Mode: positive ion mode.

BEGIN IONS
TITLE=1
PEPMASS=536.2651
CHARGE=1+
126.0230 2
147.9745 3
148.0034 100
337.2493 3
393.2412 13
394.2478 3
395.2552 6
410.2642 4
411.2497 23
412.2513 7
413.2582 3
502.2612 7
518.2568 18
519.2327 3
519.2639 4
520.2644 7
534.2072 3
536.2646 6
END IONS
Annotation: Main product ions: 518.2568 C26H41NNaO6S+, 411.2497 C24H36NaO4+. The ion is C26H43NNaO7S+. Likely class: Steroids and steroid derivatives. Observed at 259 s.

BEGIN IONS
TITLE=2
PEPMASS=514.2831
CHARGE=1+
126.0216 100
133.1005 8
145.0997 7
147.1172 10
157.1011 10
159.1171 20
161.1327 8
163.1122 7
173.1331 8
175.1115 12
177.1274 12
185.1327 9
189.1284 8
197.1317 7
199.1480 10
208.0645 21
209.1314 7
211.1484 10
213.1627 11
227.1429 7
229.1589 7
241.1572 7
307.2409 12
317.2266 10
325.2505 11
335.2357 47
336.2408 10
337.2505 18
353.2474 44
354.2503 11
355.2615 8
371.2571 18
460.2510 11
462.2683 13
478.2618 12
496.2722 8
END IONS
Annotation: Peaks explained: 335.2357 C24H31O+, 126.0216 C2H8NO3S+. The ion is C26H44NO7S+. Likely class: Steroids and steroid derivatives. Observed at 259 s.

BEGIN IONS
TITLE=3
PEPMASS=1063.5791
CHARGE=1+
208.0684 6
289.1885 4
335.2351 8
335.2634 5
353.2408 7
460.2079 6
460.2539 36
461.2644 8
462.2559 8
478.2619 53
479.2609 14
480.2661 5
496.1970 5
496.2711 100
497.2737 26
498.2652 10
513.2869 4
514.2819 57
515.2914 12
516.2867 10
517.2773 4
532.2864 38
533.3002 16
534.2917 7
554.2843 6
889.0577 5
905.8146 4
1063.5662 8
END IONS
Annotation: The ion is C52H91N2O16S2+. Likely class: Steroids and steroid derivatives. Observed at 230 s.

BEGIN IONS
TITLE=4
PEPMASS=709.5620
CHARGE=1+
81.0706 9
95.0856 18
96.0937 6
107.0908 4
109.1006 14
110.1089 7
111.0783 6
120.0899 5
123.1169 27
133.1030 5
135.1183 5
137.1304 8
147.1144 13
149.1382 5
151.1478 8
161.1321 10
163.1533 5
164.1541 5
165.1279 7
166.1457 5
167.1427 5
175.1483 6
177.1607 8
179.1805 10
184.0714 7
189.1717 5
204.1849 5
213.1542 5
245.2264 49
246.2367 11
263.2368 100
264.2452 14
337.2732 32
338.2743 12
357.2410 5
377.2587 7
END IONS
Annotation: Assigned ions: 263.2368 C18H31O+, 245.2264 C18H29+. The ion is C42H77O8+. Observed at 470 s.

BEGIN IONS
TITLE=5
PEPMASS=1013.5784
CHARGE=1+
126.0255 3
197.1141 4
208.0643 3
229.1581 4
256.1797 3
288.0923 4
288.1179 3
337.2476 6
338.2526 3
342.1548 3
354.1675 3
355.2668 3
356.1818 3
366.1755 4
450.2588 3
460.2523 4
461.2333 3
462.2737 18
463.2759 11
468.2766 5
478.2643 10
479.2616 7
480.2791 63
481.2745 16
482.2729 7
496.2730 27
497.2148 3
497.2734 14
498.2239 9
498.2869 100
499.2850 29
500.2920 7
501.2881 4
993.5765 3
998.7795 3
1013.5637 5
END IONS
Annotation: The ion is C52H89N2O13S2+. This ion alone may not settle the call. Observed at 256 s.

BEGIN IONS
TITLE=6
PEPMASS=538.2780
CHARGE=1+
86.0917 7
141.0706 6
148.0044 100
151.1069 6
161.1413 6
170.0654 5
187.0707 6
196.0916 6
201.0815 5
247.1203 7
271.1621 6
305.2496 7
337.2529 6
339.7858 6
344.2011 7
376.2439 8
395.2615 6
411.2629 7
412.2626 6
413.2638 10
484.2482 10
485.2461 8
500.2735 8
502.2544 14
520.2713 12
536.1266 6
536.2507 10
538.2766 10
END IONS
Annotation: Fragment formulas: 520.2713 C26H43NNaO6S+, 413.2638 C24H38NaO4+, 376.2439 C20H35NNaO4+, 344.2011 C19H31NNaOS+, 305.2496 C17H37O2S+, 148.0044 C2H7NNaO3S+. Tentative composition C26H45NNaO7S+. Likely class: Steroids and steroid derivatives. Observed at 238 s.

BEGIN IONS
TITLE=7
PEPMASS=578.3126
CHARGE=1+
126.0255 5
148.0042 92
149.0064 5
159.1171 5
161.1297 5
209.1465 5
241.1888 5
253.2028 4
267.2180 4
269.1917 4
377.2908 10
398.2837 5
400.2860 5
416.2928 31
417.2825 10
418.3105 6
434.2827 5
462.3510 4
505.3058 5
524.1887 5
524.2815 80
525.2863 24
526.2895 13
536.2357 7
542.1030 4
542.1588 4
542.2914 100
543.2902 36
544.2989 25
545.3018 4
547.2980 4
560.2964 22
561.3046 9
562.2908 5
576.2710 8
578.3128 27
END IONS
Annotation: The ion is C29H49NNaO7S+. Likely class: Steroids and steroid derivatives. Observed at 286 s.

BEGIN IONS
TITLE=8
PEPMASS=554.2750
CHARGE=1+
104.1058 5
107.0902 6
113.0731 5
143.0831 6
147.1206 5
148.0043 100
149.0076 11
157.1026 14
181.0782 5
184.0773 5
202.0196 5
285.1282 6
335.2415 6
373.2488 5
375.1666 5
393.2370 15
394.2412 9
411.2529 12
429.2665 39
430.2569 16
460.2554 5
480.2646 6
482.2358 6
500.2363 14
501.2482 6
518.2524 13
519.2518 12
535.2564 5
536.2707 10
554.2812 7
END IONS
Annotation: Assigned ions: 480.2646 C22H42NO8S+, 411.2529 C21H40NaO4S+, 148.0043 C2H7NNaO3S+. The ion is C26H45NNaO8S+. Likely class: Steroids and steroid derivatives. Observed at 231 s.

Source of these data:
Organism: Mus musculus
Instrument: maXis
Preparation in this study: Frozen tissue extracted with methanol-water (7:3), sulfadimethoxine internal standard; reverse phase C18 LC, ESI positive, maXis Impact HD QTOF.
Sample: treatment: gavage of Taurocholic acid; material: gall bladder; health: healthy; extract: methanol-water (7:3); method: C18 reverse phase, ESI positive, maXis Impact HD; background: antibiotic treated (ampicillin, vancomycin, neomycin, metronidazole)
Project: Antibiotic Mice All Tissue
Repository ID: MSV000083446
